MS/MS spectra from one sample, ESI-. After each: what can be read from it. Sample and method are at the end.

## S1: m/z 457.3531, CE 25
Top	457.3533 [C26H49O6- (precursor)]
Low	315.2537 [C18H35O4-] 439.3428 [C26H47O5-] 159.1026 [C8H15O3-] 152.9957 83.0503 [C5H7O-] 413.3421
Call: Ion C26H49O6-, likely [M-H]- of C26H50O6; structure open. (p = 0.96).

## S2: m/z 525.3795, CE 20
Top	245.1394 [C12H21O5-]
High	125.0972 [C8H13O-] 525.3788 [C30H53O7- (precursor)]
Mid	297.2434 [C18H33O3-]
Low	246.1428 187.0975 [C9H15O4-] 298.2470 126.1004
Call: Composition C30H53O7-; not identified further. (p = 0.96).

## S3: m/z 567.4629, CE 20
Top	567.4624 [C34H63O6- (precursor)]
Low	271.2277 [C16H31O3-] 313.2380 [C18H33O4-] 329.2489 508.3399 328.2360 343.2275 327.2327 325.1839 311.2225 [C18H31O4-]
Call: Ion C34H63O6-, likely [M-H]- of C34H64O6; structure open. (p = 0.99).

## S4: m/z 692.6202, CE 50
Top	390.3743 [C26H48NO-]
High	392.3900 [C26H50NO-]
Mid	237.2231 347.3322 [C24H43O-] 391.3775 349.3479 [C24H45O-] 235.2074
Low	364.3588 [C24H46NO-] 365.3421 [C24H45O2-] 266.2495 [C17H32NO-]
Call: Composition C43H82NO5-; not identified further. Likely class: Sphingolipids. (p = 1.00).

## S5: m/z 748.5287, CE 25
Top	329.2483 [C22H33O2-] 303.2327 [C20H31O2-]
High	301.2171 [C20H29O2-]
Mid	304.2361 285.2586 [C21H33-] 330.2517 436.2830 [C21H43NO6P-]
Low	302.2205 257.2271 [C19H29-] 462.2985 [C23H45NO6P-]
Call: Ion C43H75NO7P-, likely [M-H]- of C43H76NO7P; structure open. Likely class: Glycerophospholipids. (p = 0.95).

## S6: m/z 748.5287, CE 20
Top	329.2484 [C22H33O2-]
High	303.2328 [C20H31O2-] 301.2171 [C20H29O2-]
Mid	748.5266 [C43H75NO7P- (precursor)] 330.2518
Low	436.2830 [C21H43NO6P-] 304.2362 285.2588 [C21H33-] 302.2203 257.2269
Call: Ion C43H75NO7P-, likely [M-H]- of C43H76NO7P; structure open. (p = 0.96).

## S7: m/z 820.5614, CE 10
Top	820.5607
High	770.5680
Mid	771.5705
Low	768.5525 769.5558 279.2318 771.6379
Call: Not annotated.

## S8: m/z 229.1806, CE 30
Top	229.1806 [C13H25O3- (precursor)]
Low	155.1075 [C9H15O2-] 173.1180 [C9H17O3-] 73.0658 [C4H9O-] 149.0969 [C10H13O-] 126.9048
Call: Ion C13H25O3-, likely [M-H]- of C13H26O3; structure open. (p = 0.91).

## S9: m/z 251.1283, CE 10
Top	251.1282 [C14H19O4- (precursor)]
Low	182.0579 [C9H10O4-•] 207.1382 [C13H19O2-] 233.1176 [C14H17O3-] 89.0240 [C3H5O3-]
Call: Composition C14H19O4-; not identified further. (p = 0.96).

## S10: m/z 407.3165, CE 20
Top	407.3164 [C25H43O4- (precursor)]
Mid	363.3266 [C24H43O2-]
Low	364.3300 389.3058 [C25H41O3-] 345.3162 [C24H41O-] 362.3141 390.3090
Call: Ion C25H43O4-, likely [M-H]- of C25H44O4; structure open. (p = 0.98).

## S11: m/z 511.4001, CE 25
Top	511.3997 [C30H55O6- (precursor)]
High	315.2539 [C18H35O4-]
Low	316.2573 493.3892 [C30H53O5-] 195.1390 [C12H19O2-] 467.4101 151.1492
Call: Best ion formula, uncertain: C30H55O6-. (p = 0.69).

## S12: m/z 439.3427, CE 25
Top	439.3427 [C26H47O5- (precursor)]
Mid	297.2434 [C18H33O3-]
Low	421.3321 [C26H45O4-] 215.1652 [C12H23O3-] 395.3529 [C25H47O3-] 141.0921 [C8H13O2-] 159.1026 [C8H15O3-] 377.3423 [C25H45O2-] 298.2467 241.1809 [C14H25O3-]
Call: Ion C26H47O5-, likely [M-H]- of C26H48O5; structure open. (p = 0.99).

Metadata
Species named by the depositors: Homo sapiens
Title: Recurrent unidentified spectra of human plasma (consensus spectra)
